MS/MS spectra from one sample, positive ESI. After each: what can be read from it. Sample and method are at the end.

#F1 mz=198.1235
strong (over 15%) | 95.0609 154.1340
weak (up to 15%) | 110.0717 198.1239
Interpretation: Composition C9H16N3O2+; not identified further. Retention 64 s.
Ranked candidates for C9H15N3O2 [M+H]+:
- 36% Hercynine, C[N+](C)(C)C(Cc1cnc[nH]1)C(=O)[O-]
- 3% CC(CC(=O)O)NCCc1c[nH]cn1
- 61% something else
Assigned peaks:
- 198.1239 = C9H16N3O2+ precursor
- 154.1340 = C8H16N3+
- 110.0717 = C5H8N3+
- 95.0609 = C5H7N2+

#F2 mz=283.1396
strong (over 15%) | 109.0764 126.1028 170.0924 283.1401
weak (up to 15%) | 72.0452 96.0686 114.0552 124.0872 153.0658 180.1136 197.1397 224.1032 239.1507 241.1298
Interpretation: Level 3: related to the [M+H]+ ion of Anserine, Cn1cncc1CC(NC(=O)CCN)C(=O)O, with +C2H2O (+42.0106 Da). 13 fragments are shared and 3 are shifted. Formula C12H18N4O4, [M+H]+. The scaffold is a hypothesis. Retention 89 s.
Assigned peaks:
- 283.1401 = C12H19N4O4+ precursor
- 241.1298 = C10H17N4O3+
- 239.1507 = C11H19N4O2+
- 224.1032 = C10H14N3O3+
- 197.1397 = C9H17N4O+
- 180.1136 = C9H14N3O+
- 170.0924 = C7H12N3O2+
- 153.0658 = C7H9N2O2+
- 126.1028 = C6H12N3+
- 124.0872 = C6H10N3+
- 114.0552 = C5H8NO2+
- 109.0764 = C6H9N2+
- 72.0452 = C3H6NO+

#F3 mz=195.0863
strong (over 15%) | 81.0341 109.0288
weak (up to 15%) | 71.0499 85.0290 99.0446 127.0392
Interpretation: C7H14O6, [M+H]+: Quebrachitol or an isomer (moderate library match). COC1C(O)C(O)C(O)C(O)C1O. Retention 75 s.
Assigned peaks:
- 127.0392 = C6H7O3+
- 109.0288 = C6H5O2+
- 99.0446 = C5H7O2+
- 85.0290 = C4H5O2+
- 81.0341 = C5H5O+
- 71.0499 = C4H7O+

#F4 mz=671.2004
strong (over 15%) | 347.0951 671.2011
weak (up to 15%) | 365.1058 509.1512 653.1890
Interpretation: Composition C24H40NaO20+; not identified further. Retention 106 s.
Assigned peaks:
- 671.2011 = C24H40NaO20+ precursor
- 365.1058 = C12H22NaO11+
- 347.0951 = C12H20NaO10+

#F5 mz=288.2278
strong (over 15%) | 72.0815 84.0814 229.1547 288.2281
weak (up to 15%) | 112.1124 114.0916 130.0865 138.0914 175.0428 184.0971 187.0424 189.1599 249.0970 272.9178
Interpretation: Composition C14H30N3O3+; not identified further. Class: Carboxylic acids and derivatives. Retention 72 s.
Assigned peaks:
- 288.2281 = C14H30N3O3+ precursor
- 229.1547 = C11H21N2O3+
- 189.1599 = C9H21N2O2+
- 138.0914 = C8H12NO+
- 130.0865 = C6H12NO2+
- 114.0916 = C6H12NO+
- 112.1124 = C7H14N+
- 84.0814 = C5H10N+
- 72.0815 = C4H10N+

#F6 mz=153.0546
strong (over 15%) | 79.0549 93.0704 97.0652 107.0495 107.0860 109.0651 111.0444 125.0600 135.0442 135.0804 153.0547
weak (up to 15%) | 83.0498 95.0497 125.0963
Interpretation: Composition C8H9O3+; not identified further. Retention 34 s.
Assigned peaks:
- 153.0547 = C8H9O3+ precursor
- 135.0442 = C8H7O2+
- 125.0600 = C7H9O2+
- 111.0444 = C6H7O2+
- 109.0651 = C7H9O+
- 107.0495 = C7H7O+
- 97.0652 = C6H9O+
- 95.0497 = C6H7O+
- 83.0498 = C5H7O+
- 79.0549 = C6H7+

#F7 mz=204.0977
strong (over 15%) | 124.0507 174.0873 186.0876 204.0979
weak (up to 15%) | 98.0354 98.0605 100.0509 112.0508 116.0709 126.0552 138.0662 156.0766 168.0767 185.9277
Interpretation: Composition C7H14N3O4+; not identified further. Retention 66 s.
Assigned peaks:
- 204.0979 = C7H14N3O4+ precursor
- 186.0876 = C7H12N3O3+
- 174.0873 = C6H12N3O3+
- 168.0767 = C7H10N3O2+
- 156.0766 = C6H10N3O2+
- 138.0662 = C6H8N3O+
- 124.0507 = C5H6N3O+
- 116.0709 = C5H10NO2+
- 112.0508 = C4H6N3O+
- 100.0509 = C3H6N3O+
- 98.0605 = C5H8NO+
- 98.0354 = C3H4N3O+

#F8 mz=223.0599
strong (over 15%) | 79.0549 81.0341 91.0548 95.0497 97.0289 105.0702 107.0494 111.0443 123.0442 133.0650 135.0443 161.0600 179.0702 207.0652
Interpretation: Formula only (level 4): ion C11H11O5+; adduct uncertain. Retention 85 s.
Assigned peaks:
- 179.0702 = C10H11O3+
- 161.0600 = C10H9O2+
- 135.0443 = C8H7O2+
- 133.0650 = C9H9O+
- 123.0442 = C7H7O2+
- 111.0443 = C6H7O2+
- 107.0494 = C7H7O+
- 105.0702 = C8H9+
- 97.0289 = C5H5O2+
- 95.0497 = C6H7O+
- 91.0548 = C7H7+
- 81.0341 = C5H5O+
- 79.0549 = C6H7+

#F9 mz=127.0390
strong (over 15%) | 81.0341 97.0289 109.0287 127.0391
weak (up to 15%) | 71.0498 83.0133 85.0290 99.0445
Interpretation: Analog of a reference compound (Cc1cc(O)c(C)o1); mass difference +13.9793, +O -H2. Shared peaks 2, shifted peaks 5. Likely C6H6O3, observed as [M+H]+. Reads as CH2 oxidized to a carbonyl. Treat the relationship as a lead only. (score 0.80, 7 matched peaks). Retention 107 s.
Assigned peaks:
- 127.0391 = C6H7O3+ precursor
- 109.0287 = C6H5O2+
- 99.0445 = C5H7O2+
- 85.0290 = C4H5O2+
- 83.0133 = C4H3O2+
- 81.0341 = C5H5O+
- 71.0498 = C4H7O+

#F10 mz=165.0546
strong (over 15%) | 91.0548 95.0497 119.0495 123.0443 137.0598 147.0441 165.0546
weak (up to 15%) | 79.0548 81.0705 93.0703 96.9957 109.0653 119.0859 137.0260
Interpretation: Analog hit: Hydroxyphenyllactic acid | O=C(O)C(O)Cc1ccc(O)cc1 | [M+H]+ | delta -18.0106 | -H2O. 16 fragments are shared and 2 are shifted. Ion formula C9H9O3+. Treat the relationship as a lead only. Retention 34 s.
Assigned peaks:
- 165.0546 = C9H9O3+ precursor
- 147.0441 = C9H7O2+
- 137.0598 = C8H9O2+
- 123.0443 = C7H7O2+
- 119.0495 = C8H7O+
- 109.0653 = C7H9O+
- 95.0497 = C6H7O+
- 93.0703 = C7H9+
- 91.0548 = C7H7+
- 81.0705 = C6H9+
- 79.0548 = C6H7+

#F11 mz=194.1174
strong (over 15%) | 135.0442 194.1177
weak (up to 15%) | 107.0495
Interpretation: Composition C11H16NO2+; not identified further. Retention 42 s.
Assigned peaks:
- 194.1177 = C11H16NO2+ precursor
- 135.0442 = C8H7O2+
- 107.0495 = C7H7O+

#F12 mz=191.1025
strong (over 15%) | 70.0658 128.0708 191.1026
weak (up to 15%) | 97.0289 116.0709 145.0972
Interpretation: Likely formula C7H14N2O4 ([M+H]+, ion C7H15N2O4+). Class: Carboxylic acids and derivatives. Retention 77 s.
Ranked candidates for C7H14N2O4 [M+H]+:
- 17% NC(CCCNC(=O)CO)C(=O)O (in silico)
- 6% 2-amino-5-(carboxymethylamino)pentanoic acid, NC(CCCNCC(=O)O)C(=O)O
- 77% something else
Assigned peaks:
- 191.1026 = C7H15N2O4+ precursor
- 145.0972 = C6H13N2O2+
- 128.0708 = C6H10NO2+
- 116.0709 = C5H10NO2+
- 97.0289 = C5H5O2+
- 70.0658 = C4H8N+

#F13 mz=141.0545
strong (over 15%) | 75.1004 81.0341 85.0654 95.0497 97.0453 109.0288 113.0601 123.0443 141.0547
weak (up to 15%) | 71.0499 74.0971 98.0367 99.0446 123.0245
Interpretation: Composition C7H9O3+; not identified further. Retention 76 s.
Assigned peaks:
- 141.0547 = C7H9O3+ precursor
- 123.0443 = C7H7O2+
- 113.0601 = C6H9O2+
- 109.0288 = C6H5O2+
- 99.0446 = C5H7O2+
- 95.0497 = C6H7O+
- 85.0654 = C5H9O+
- 81.0341 = C5H5O+
- 71.0499 = C4H7O+

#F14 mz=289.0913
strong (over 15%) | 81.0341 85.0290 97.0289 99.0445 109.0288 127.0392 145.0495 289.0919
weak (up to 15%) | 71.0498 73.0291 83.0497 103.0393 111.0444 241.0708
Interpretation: Composition C12H17O8+; not identified further. Retention 91 s.
Assigned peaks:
- 289.0919 = C12H17O8+ precursor
- 241.0708 = C11H13O6+
- 145.0495 = C6H9O4+
- 127.0392 = C6H7O3+
- 111.0444 = C6H7O2+
- 109.0288 = C6H5O2+
- 103.0393 = C4H7O3+
- 99.0445 = C5H7O2+
- 97.0289 = C5H5O2+
- 85.0290 = C4H5O2+
- 83.0497 = C5H7O+
- 81.0341 = C5H5O+
- 73.0291 = C3H5O2+
- 71.0498 = C4H7O+

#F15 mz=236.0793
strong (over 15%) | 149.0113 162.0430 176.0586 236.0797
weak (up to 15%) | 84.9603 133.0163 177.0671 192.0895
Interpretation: Composition C9H15KN3O2+; not identified further. Another ion of the same compound would help confirm this. Retention 61 s.
Assigned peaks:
- 236.0797 = C9H15KN3O2+ precursor
- 192.0895 = C8H15KN3+
- 176.0586 = C7H11KN3+
- 162.0430 = C6H9KN3+
- 149.0113 = C5H6KN2O+
- 133.0163 = C5H6KN2+

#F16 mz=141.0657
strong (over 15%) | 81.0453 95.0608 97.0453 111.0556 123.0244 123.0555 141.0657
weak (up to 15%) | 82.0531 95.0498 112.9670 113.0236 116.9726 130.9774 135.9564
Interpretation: Likely formula C6H8N2O2 ([M+H]+, ion C6H9N2O2+). Retention 67 s.
Ranked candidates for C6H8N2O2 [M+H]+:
- 26% imidazole propionate, O=C(O)CCc1c[nH]cn1
- 74% something else
Assigned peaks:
- 141.0657 = C6H9N2O2+ precursor
- 123.0555 = C6H7N2O+
- 111.0556 = C5H7N2O+
- 95.0608 = C5H7N2+
- 81.0453 = C4H5N2+

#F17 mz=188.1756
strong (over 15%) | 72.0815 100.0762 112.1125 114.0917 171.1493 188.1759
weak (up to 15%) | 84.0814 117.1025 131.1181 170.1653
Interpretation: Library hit: N8-Acetylspermidine; C9H21N3O; [M+H]+; CC(O)=NCCCCNCCCN. The isomer N1-Acetylspermidine (CC(=O)NCCCNCCCCN) fits about as well. Retention 61 s.
Assigned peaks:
- 188.1759 = C9H22N3O+ precursor
- 171.1493 = C9H19N2O+
- 170.1653 = C9H20N3+
- 131.1181 = C6H15N2O+
- 114.0917 = C6H12NO+
- 112.1125 = C7H14N+
- 100.0762 = C5H10NO+
- 84.0814 = C5H10N+
- 72.0815 = C4H10N+

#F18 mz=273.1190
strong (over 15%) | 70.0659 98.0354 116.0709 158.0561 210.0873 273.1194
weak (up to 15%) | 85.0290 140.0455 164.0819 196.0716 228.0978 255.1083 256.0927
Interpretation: Likely formula C10H16N4O5 ([M+H]+, ion C10H17N4O5+). Class: Carboxylic acids and derivatives. Retention 70 s.
Ranked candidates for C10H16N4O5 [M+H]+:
- 21% NC(CCCN=C1NC(=O)C(CC(=O)O)N1)C(=O)O (in silico)
- 79% something else
Assigned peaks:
- 273.1194 = C10H17N4O5+ precursor
- 256.0927 = C10H14N3O5+
- 228.0978 = C9H14N3O4+
- 210.0873 = C9H12N3O3+
- 164.0819 = C8H10N3O+
- 158.0561 = C5H8N3O3+
- 140.0455 = C5H6N3O2+
- 116.0709 = C5H10NO2+
- 98.0354 = C3H4N3O+
- 70.0659 = C4H8N+

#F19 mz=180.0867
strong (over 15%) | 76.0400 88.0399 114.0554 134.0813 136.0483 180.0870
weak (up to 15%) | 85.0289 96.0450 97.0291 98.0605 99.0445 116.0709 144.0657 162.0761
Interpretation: Likely formula C6H13NO5 ([M+H]+, ion C6H14NO5+). Retention 73 s.
Ranked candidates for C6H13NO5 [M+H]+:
- 40% 2-(2,3,4-trihydroxybutylamino)acetic acid, O=C(O)CNCC(O)C(O)CO
- 22% Tricine, O=C(O)CNC(CO)(CO)CO
- 5% 2-amino-3-(2,3-dihydroxypropoxy)propanoic acid, NC(COCC(O)CO)C(=O)O
- 33% something else
Assigned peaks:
- 180.0870 = C6H14NO5+ precursor
- 162.0761 = C6H12NO4+
- 144.0657 = C6H10NO3+
- 134.0813 = C5H12NO3+
- 116.0709 = C5H10NO2+
- 114.0554 = C5H8NO2+
- 99.0445 = C5H7O2+
- 98.0605 = C5H8NO+
- 97.0291 = C5H5O2+
- 96.0450 = C5H6NO+
- 88.0399 = C3H6NO2+
- 85.0289 = C4H5O2+
- 76.0400 = C2H6NO2+

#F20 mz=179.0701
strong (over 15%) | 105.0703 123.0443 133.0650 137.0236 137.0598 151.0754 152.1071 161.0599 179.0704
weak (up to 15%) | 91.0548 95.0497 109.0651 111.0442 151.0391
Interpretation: Composition C10H11O3+; not identified further. Retention 35 s.
Assigned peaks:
- 179.0704 = C10H11O3+ precursor
- 161.0599 = C10H9O2+
- 151.0754 = C9H11O2+
- 151.0391 = C8H7O3+
- 137.0598 = C8H9O2+
- 137.0236 = C7H5O3+
- 133.0650 = C9H9O+
- 123.0443 = C7H7O2+
- 111.0442 = C6H7O2+
- 109.0651 = C7H9O+
- 105.0703 = C8H9+
- 95.0497 = C6H7O+
- 91.0548 = C7H7+

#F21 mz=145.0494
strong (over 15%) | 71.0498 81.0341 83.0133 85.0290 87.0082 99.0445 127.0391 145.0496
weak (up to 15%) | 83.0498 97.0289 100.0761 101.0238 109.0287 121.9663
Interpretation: Composition C6H9O4+; not identified further. Retention 33 s.
Assigned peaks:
- 145.0496 = C6H9O4+ precursor
- 127.0391 = C6H7O3+
- 109.0287 = C6H5O2+
- 101.0238 = C4H5O3+
- 99.0445 = C5H7O2+
- 97.0289 = C5H5O2+
- 87.0082 = C3H3O3+
- 85.0290 = C4H5O2+
- 83.0498 = C5H7O+
- 83.0133 = C4H3O2+
- 81.0341 = C5H5O+
- 71.0498 = C4H7O+

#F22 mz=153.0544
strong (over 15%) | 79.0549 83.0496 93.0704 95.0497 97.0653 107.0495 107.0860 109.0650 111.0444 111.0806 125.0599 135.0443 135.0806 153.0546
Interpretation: Composition C8H9O3+; not identified further. Retention 95 s.
Assigned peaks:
- 153.0546 = C8H9O3+ precursor
- 135.0443 = C8H7O2+
- 125.0599 = C7H9O2+
- 111.0444 = C6H7O2+
- 109.0650 = C7H9O+
- 107.0495 = C7H7O+
- 97.0653 = C6H9O+
- 95.0497 = C6H7O+
- 83.0496 = C5H7O+
- 79.0549 = C6H7+

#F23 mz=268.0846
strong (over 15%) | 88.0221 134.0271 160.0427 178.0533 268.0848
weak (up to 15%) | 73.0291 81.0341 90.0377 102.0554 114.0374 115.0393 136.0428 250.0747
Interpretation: Likely formula C9H17NO6S ([M+H]+, ion C9H18NO6S+). Retention 81 s.
Ranked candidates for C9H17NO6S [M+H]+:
- 45% S-Ribosyl-homocysteine, NC(CCSCC1OC(O)C(O)C1O)C(=O)O
- 5% NC(CCSCC(O)C(O)C(=O)CO)C(=O)O
- 50% something else
Assigned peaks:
- 268.0848 = C9H18NO6S+ precursor
- 178.0533 = C6H12NO3S+
- 160.0427 = C6H10NO2S+
- 136.0428 = C4H10NO2S+
- 134.0271 = C4H8NO2S+
- 115.0393 = C5H7O3+
- 114.0374 = C5H8NS+
- 102.0554 = C4H8NO2+
- 90.0377 = C3H8NS+
- 88.0221 = C3H6NS+

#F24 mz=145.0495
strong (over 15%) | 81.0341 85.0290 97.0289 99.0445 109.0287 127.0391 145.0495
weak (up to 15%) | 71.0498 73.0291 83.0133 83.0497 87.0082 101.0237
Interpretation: Composition C6H9O4+; not identified further. Possibly formed in the source. Retention 108 s.
Assigned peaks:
- 145.0495 = C6H9O4+ precursor
- 127.0391 = C6H7O3+
- 109.0287 = C6H5O2+
- 99.0445 = C5H7O2+
- 97.0289 = C5H5O2+
- 87.0082 = C3H3O3+
- 85.0290 = C4H5O2+
- 83.0497 = C5H7O+
- 81.0341 = C5H5O+
- 73.0291 = C3H5O2+
- 71.0498 = C4H7O+

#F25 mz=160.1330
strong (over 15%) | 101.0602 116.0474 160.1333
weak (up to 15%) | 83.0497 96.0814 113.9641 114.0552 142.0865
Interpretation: Composition C8H18NO2+; not identified further. Retention 87 s.
Assigned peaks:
- 160.1333 = C8H18NO2+ precursor
- 101.0602 = C5H9O2+
- 83.0497 = C5H7O+

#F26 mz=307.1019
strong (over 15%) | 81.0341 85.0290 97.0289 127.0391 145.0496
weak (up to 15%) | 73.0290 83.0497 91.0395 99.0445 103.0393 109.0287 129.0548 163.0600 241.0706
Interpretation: Composition C12H19O9+; not identified further. Retention 84 s.
Assigned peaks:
- 241.0706 = C11H13O6+
- 163.0600 = C6H11O5+
- 145.0496 = C6H9O4+
- 129.0548 = C6H9O3+
- 127.0391 = C6H7O3+
- 109.0287 = C6H5O2+
- 103.0393 = C4H7O3+
- 99.0445 = C5H7O2+
- 97.0289 = C5H5O2+
- 91.0395 = C3H7O3+
- 85.0290 = C4H5O2+
- 83.0497 = C5H7O+
- 81.0341 = C5H5O+
- 73.0290 = C3H5O2+

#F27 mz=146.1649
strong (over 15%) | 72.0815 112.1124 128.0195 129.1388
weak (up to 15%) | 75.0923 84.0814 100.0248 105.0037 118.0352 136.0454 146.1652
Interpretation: Neutral formula C7H19N3 ([M+H]+); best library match spermidine, SMILES NCCCCNCCCN. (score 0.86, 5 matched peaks). Retention 58 s.
Assigned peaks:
- 146.1652 = C7H20N3+ precursor
- 129.1388 = C7H17N2+
- 75.0923 = C3H11N2+
- 72.0815 = C4H10N+ from *CCCCN

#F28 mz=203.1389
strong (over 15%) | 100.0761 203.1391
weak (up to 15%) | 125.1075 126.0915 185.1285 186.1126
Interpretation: Composition C9H19N2O3+; not identified further. Class: Carboxylic acids and derivatives. Retention 100 s.
Assigned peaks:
- 203.1391 = C9H19N2O3+ precursor
- 126.0915 = C7H12NO+
- 100.0761 = C5H10NO+

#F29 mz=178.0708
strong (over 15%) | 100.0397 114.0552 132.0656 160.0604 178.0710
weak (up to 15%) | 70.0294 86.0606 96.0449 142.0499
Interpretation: Composition C6H12NO5+; not identified further. Class: Carboxylic acids and derivatives. Retention 80 s.
Assigned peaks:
- 178.0710 = C6H12NO5+ precursor
- 160.0604 = C6H10NO4+
- 142.0499 = C6H8NO3+
- 132.0656 = C5H10NO3+
- 114.0552 = C5H8NO2+
- 100.0397 = C4H6NO2+
- 86.0606 = C4H8NO+
- 70.0294 = C3H4NO+

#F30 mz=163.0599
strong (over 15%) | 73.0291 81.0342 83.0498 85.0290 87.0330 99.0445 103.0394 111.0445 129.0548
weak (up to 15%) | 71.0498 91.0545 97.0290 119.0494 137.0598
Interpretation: Composition C6H11O5+; not identified further. Retention 81 s.
Assigned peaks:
- 103.0394 = C4H7O3+
- 99.0445 = C5H7O2+
- 97.0290 = C5H5O2+
- 85.0290 = C4H5O2+
- 83.0498 = C5H7O+
- 81.0342 = C5H5O+
- 73.0291 = C3H5O2+
- 71.0498 = C4H7O+

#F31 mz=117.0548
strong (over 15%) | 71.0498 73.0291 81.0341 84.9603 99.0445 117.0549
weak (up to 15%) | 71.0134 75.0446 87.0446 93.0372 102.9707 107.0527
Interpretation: Likely formula C5H8O3 ([M+H]+, ion C5H9O3+). Retention 93 s.
Assigned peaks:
- 117.0549 = C5H9O3+ precursor
- 99.0445 = C5H7O2+
- 81.0341 = C5H5O+
- 73.0291 = C3H5O2+
- 71.0498 = C4H7O+
- 71.0134 = C3H3O2+

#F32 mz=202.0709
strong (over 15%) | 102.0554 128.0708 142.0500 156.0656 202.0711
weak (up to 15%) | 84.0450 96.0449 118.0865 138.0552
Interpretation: Composition C8H12NO5+; not identified further. Class: Carboxylic acids and derivatives. Retention 75 s.
Assigned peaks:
- 202.0711 = C8H12NO5+ precursor
- 156.0656 = C7H10NO3+
- 142.0500 = C6H8NO3+
- 128.0708 = C6H10NO2+
- 118.0865 = C5H12NO2+
- 102.0554 = C4H8NO2+
- 96.0449 = C5H6NO+

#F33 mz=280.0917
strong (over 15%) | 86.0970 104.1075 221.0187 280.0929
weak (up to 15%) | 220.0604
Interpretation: C8H20NO6P, seen as [M+Na]+; assigned to Glycero-3-phosphocholine, C[N+](C)(C)CCOP(=O)([O-])OCC(O)CO. Retention 77 s.
Ranked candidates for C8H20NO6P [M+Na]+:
- 98% Glycero-3-phosphocholine, C[N+](C)(C)CCOP(=O)([O-])OCC(O)CO
- 2% something else
Assigned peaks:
- 280.0929 = C8H20NNaO6P+ precursor
- 221.0187 = C5H11NaO6P+ from *CCOP(=O)([O-])OCC(O)CO
- 104.1075 = C5H14NO+ choline
- 86.0970 = C5H12N+

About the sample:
Source given for the study: Streptomyces
Instrument: Q Exactive
Dataset: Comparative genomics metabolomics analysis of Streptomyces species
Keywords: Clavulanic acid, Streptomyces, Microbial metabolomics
